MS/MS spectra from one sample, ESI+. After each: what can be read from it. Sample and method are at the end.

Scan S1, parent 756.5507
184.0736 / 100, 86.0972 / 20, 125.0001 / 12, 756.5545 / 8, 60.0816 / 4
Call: Level 3: PC 34:3 | C42H78NO8P | [M+H]+. tR 12.4 min.
Peaks: 756.5545 C42H79NO8P+ precursor; 125.0001 C2H6O4P+; 86.0972 C5H12N+

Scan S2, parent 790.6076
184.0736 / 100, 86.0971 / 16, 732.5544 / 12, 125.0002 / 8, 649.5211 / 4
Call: Unassigned. tR 12.4 min.

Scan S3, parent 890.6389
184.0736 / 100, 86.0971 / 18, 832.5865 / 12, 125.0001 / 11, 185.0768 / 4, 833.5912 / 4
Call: Not annotated. tR 12.2 min.

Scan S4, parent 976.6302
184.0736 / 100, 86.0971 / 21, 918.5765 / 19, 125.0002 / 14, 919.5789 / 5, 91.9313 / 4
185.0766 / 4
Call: No annotation. tR 12.3 min.

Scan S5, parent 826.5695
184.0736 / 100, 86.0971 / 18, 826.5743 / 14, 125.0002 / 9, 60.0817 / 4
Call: Not annotated. tR 12.4 min.

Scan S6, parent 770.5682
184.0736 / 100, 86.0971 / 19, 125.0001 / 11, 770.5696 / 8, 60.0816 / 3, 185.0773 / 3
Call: Composition C43H81NO8P+; not identified further. Likely class: Glycerophospholipids. tR 12.3 min.
Peaks: 770.5696 C43H81NO8P+ precursor; 125.0001 C2H6O4P+; 86.0971 C5H12N+

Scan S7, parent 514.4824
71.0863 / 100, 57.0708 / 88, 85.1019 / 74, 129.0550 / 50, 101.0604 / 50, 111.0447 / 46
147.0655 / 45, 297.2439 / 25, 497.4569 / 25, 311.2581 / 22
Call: Composition C31H64NO4+; not identified further. Likely class: Fatty Acyls. tR 12.3 min.
Peaks: 497.4569 C31H61O4+ loss of NH3; 147.0655 C6H11O4+; 129.0550 C6H9O3+; 111.0447 C6H7O2+; 101.0604 C5H9O2+; 85.1019 C6H13+; 71.0863 C5H11+; 57.0708 C4H9+

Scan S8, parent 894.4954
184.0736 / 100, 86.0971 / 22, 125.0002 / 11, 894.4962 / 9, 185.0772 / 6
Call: No confident match or formula. tR 12.2 min.

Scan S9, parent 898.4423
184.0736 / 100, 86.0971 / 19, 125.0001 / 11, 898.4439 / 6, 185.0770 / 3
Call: No annotation. tR 12.4 min.

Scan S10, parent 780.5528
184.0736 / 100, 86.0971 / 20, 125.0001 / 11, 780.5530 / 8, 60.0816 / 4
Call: PC 36:5, C44H78NO8P, [M+H]+; phosphatidylcholine by its class-specific fragments. tR 12.2 min.
Peaks: 780.5530 C44H79NO8P+ precursor; 125.0001 C2H6O4P+; 86.0971 C5H12N+; 60.0816 C3H10N+

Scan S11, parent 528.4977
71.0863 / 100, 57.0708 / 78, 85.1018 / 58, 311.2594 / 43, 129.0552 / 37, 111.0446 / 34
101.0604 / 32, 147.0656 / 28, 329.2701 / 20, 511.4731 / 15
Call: Ion C32H66NO4+, likely [M+NH4]+ of C32H62O4; structure open. Likely class: Fatty Acyls. tR 12.3 min.
Chance of each structure for C32H62O4 [M+NH4]+: bis(11-methyldodecyl) hexanedioate, CC(C)CCCCCCCCCCOC(=O)CCCCC(=O)OCCCCCCCCCCC(C)C, p=0.23; ditridecyl hexanedioate, CCCCCCCCCCCCCOC(=O)CCCCC(=O)OCCCCCCCCCCCCC, p=0.06; bis(3-butylnonyl) hexanedioate, CCCCCCC(CCCC)CCOC(=O)CCCCC(=O)OCCC(CCCC)CCCCCC, p=0.05; none of these, p=0.66
Peaks: 511.4731 C32H63O4+ loss of NH3; 329.2701 C19H37O4+; 147.0656 C6H11O4+; 129.0552 C6H9O3+; 111.0446 C6H7O2+; 101.0604 C5H9O2+; 85.1018 C6H13+; 71.0863 C5H11+; 57.0708 C4H9+

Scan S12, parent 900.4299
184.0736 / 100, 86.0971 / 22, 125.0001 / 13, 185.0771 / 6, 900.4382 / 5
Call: Not annotated. tR 12.1 min.

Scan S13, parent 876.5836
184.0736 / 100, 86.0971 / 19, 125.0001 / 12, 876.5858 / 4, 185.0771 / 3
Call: No annotation. tR 12.3 min.

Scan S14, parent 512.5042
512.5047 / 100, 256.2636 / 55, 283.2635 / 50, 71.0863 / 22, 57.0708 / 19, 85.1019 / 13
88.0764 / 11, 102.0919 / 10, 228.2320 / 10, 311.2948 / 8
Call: Composition C32H66NO3+; not identified further. Likely class: Fatty Acyls. tR 12.3 min.
Peaks: 512.5047 C32H66NO3+ precursor; 311.2948 C20H39O2+; 283.2635 C18H35O2+; 256.2636 C16H34NO+; 228.2320 C14H30NO+; 85.1019 C6H13+; 71.0863 C5H11+; 57.0708 C4H9+

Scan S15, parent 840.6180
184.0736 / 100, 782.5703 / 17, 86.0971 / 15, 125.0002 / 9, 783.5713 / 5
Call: No annotation. tR 12.4 min.

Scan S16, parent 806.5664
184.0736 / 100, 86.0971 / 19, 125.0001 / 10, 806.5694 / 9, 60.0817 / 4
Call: Lipid: PC 38:6 (C46H80NO8P, [M+H]+). tR 12.3 min.
Peaks: 806.5694 C46H81NO8P+ precursor; 125.0001 C2H6O4P+; 86.0971 C5H12N+

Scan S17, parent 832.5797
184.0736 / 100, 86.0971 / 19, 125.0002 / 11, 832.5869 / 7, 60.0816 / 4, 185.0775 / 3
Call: [M+H]+ of PC 40:7, C48H82NO8P. tR 12.3 min.
Peaks: 832.5869 C48H83NO8P+ precursor; 125.0002 C2H6O4P+; 86.0971 C5H12N+

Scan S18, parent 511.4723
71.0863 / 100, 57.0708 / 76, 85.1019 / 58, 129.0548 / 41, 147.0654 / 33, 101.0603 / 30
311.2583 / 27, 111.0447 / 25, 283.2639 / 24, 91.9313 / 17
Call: Composition C32H63O4+; not identified further. Likely class: Fatty Acyls. tR 12.3 min.
Peaks: 311.2583 C19H35O3+; 283.2639 C18H35O2+; 147.0654 C6H11O4+; 129.0548 C6H9O3+; 111.0447 C6H7O2+; 101.0603 C5H9O2+; 85.1019 C6H13+; 71.0863 C5H11+; 57.0708 C4H9+

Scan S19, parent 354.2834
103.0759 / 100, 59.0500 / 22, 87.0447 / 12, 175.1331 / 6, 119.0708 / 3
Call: Ion C17H40NO6+, likely [M+NH4]+ of C17H36O6; structure open. Likely class: Organooxygen compounds. tR 12.3 min.
Chance of each structure for C17H36O6 [M+NH4]+: CCCCOCCOCCOCOCCOCCOCCCC, p=0.42; none of these, p=0.58
Peaks: 175.1331 C9H19O3+; 103.0759 C5H11O2+; 87.0447 C4H7O2+; 59.0500 C3H7O+

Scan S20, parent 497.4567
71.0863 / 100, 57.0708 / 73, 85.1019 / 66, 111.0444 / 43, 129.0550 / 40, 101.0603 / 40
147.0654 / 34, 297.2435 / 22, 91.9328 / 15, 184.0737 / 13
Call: Composition C31H61O4+; not identified further. Likely class: Fatty Acyls. tR 12.2 min.
Peaks: 297.2435 C18H33O3+; 147.0654 C6H11O4+; 129.0550 C6H9O3+; 111.0444 C6H7O2+; 101.0603 C5H9O2+; 85.1019 C6H13+; 71.0863 C5H11+; 57.0708 C4H9+

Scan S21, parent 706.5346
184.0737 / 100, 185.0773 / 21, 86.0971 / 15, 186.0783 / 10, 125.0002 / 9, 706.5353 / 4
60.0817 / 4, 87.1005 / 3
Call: Lipid: PC 30:0 (C38H76NO8P, [M+H]+). Only the total of carbons and double bonds is known. tR 12.3 min.
Peaks: 706.5353 C38H77NO8P+ precursor; 125.0002 C2H6O4P+; 86.0971 C5H12N+

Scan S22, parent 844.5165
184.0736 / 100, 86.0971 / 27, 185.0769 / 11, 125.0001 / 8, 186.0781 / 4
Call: Not annotated. tR 12.2 min.

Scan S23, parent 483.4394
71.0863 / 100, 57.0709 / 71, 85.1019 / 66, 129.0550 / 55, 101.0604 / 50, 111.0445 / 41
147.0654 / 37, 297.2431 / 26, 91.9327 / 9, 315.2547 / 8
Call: Ion C30H59O4+, likely [M+H]+ of C30H58O4; structure open. Likely class: Fatty Acyls. tR 12.3 min.
Chance of each structure for C30H58O4 [M+H]+: bis(10-methylundecyl) hexanedioate, CC(C)CCCCCCCCCOC(=O)CCCCC(=O)OCCCCCCCCCC(C)C, p=0.24; didodecyl hexanedioate, CCCCCCCCCCCCOC(=O)CCCCC(=O)OCCCCCCCCCCCC, p=0.09; bis(2-ethyldecyl) hexanedioate, CCCCCCCCC(CC)COC(=O)CCCCC(=O)OCC(CC)CCCCCCCC, p=0.05; bis(2-butyloctyl) hexanedioate, CCCCCCC(CCCC)COC(=O)CCCCC(=O)OCC(CCCC)CCCCCC, p=0.04; none of these, p=0.58
Peaks: 315.2547 C18H35O4+; 297.2431 C18H33O3+; 147.0654 C6H11O4+; 129.0550 C6H9O3+; 111.0445 C6H7O2+; 101.0604 C5H9O2+; 85.1019 C6H13+; 71.0863 C5H11+; 57.0709 C4H9+

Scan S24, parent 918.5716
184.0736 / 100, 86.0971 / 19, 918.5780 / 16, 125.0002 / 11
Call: Unknown. tR 12.2 min.

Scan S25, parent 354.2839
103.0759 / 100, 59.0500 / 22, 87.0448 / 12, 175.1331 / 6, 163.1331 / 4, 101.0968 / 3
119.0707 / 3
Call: Ion C17H40NO6+, likely [M+NH4]+ of C17H36O6; structure open. Likely class: Organooxygen compounds. tR 12.1 min.
Chance of each structure for C17H36O6 [M+NH4]+: CCCCOCCOCCOCOCCOCCOCCCC, p=0.42; none of these, p=0.58
Peaks: 175.1331 C9H19O3+; 103.0759 C5H11O2+; 87.0448 C4H7O2+; 59.0500 C3H7O+

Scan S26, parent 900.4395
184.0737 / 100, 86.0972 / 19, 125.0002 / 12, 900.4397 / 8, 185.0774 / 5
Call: No annotation. tR 12.3 min.

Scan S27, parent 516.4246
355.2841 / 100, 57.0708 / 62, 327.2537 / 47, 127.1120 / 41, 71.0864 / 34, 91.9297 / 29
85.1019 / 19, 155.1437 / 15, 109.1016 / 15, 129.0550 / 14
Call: Composition C29H58NO6+; not identified further. Likely class: Glycerolipids. tR 12.2 min.
Peaks: 355.2841 C21H39O4+; 327.2537 C19H35O4+; 155.1437 C10H19O+; 129.0550 C6H9O3+; 127.1120 C8H15O+; 109.1016 C8H13+; 85.1019 C6H13+; 71.0864 C5H11+; 57.0708 C4H9+

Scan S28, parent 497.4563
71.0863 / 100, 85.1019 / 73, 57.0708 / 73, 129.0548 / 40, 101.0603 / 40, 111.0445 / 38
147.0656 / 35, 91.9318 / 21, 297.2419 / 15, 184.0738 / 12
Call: Composition C31H61O4+; not identified further. Likely class: Fatty Acyls. tR 12.3 min.
Peaks: 297.2419 C18H33O3+; 147.0656 C6H11O4+; 129.0548 C6H9O3+; 111.0445 C6H7O2+; 101.0603 C5H9O2+; 85.1019 C6H13+; 71.0863 C5H11+; 57.0708 C4H9+

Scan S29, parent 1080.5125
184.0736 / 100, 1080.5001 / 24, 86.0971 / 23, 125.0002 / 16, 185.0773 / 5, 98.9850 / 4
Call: Unknown. tR 12.2 min.

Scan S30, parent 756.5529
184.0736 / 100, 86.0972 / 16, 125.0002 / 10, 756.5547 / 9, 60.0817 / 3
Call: Fragments are those of a phosphatidylcholine. Mass fits PC 34:3, C42H78NO8P, as [M+H]+. tR 12.2 min.
Peaks: 756.5547 C42H79NO8P+ precursor; 125.0002 C2H6O4P+; 86.0972 C5H12N+

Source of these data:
Organism or sample type: Homo sapiens
Acquired on: Q-Exactive
Preparation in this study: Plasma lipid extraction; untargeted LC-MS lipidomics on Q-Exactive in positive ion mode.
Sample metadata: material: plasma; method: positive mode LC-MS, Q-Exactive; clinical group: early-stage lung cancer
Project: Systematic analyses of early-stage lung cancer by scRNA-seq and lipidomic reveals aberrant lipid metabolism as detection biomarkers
